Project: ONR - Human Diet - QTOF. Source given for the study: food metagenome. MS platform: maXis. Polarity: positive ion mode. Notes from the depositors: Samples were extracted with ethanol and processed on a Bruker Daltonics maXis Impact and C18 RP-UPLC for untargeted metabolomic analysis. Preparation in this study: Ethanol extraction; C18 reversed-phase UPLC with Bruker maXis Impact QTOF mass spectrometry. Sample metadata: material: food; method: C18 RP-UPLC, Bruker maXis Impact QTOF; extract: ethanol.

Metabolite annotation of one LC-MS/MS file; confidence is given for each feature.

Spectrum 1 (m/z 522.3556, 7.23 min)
+++ (> 50 %) at m/z 184.0726 [C5H15NO4P+].
++ (15–50 %) at m/z 104.1066 [C5H14NO+] 522.3554 [C26H53NO7P+ precursor].
+ (≤ 15 %) at m/z 86.0964 [C5H12N+] 124.9992 [C2H6O4P+] 185.0760 258.1096 339.2892 504.3443 [C26H51NO6P+ (loss of H2O)].
Result: lysophosphatidylcholine; LPC 18:1; C26H52NO7P; [M+H]+.

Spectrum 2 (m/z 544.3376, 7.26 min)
+++ (> 50 %) at m/z 485.2637 [C23H43NaO7P+ (loss of C3H9N)].
++ (15–50 %) at m/z 104.1065 [C5H14NO+] 146.9814 [C2H5NaO4P+] 339.2894 [C21H39O3+] 486.2672.
+ (≤ 15 %) at m/z 86.0962 [C5H12N+] 184.0734 340.2924 487.2713 544.3368 [C26H52NNaO7P+ precursor].
Result: Level 3: C26H52NO7P | [M+Na]+ | LPC 18:1 or isomer.

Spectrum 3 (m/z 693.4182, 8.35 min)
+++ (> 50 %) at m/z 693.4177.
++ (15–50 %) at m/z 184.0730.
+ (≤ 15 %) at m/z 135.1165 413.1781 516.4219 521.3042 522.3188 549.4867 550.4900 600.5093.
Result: Unknown.

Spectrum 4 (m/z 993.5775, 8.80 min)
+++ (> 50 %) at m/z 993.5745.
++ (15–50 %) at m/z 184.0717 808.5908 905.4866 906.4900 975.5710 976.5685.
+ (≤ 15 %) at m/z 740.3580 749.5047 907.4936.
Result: Not annotated.

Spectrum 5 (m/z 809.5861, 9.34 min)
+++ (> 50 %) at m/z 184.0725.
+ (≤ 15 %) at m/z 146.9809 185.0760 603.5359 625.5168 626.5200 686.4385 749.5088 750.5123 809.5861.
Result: Unassigned.

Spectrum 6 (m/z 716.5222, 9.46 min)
+++ (> 50 %) at m/z 573.4882 [C37H65O4+ (loss of C2H10NO4P)] 575.5018 [C37H67O4+ (loss of C2H8NO4P)].
++ (15–50 %) at m/z 574.4888 576.5076.
+ (≤ 15 %) at m/z 239.2357 [C16H31O+] 261.2189 [C18H29O+] 306.2784 [C20H36NO+] 313.2736 [C19H37O3+] 317.2477 [C21H33O2+] 577.5061.
Result: Ion formula C39H75NO8P+; adduct and structure open. Likely class: Glycerophospholipids. (p = 1.00)

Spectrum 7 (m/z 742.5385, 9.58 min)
+++ (> 50 %) at m/z 601.5191 [C39H69O4+ (loss of C2H8NO4P)].
++ (15–50 %) at m/z 184.0725 [C5H15NO4P+] 306.2795 [C20H36NO+] 602.5215 605.5497 [C39H73O4+ (loss of C2H4NO4P)].
+ (≤ 15 %) at m/z 265.2523 [C18H33O+] 307.2825 337.2743 603.5269 606.5543.
Result: Ion formula C41H77NO8P+; adduct and structure open. Likely class: Glycerophospholipids. (p = 0.99)
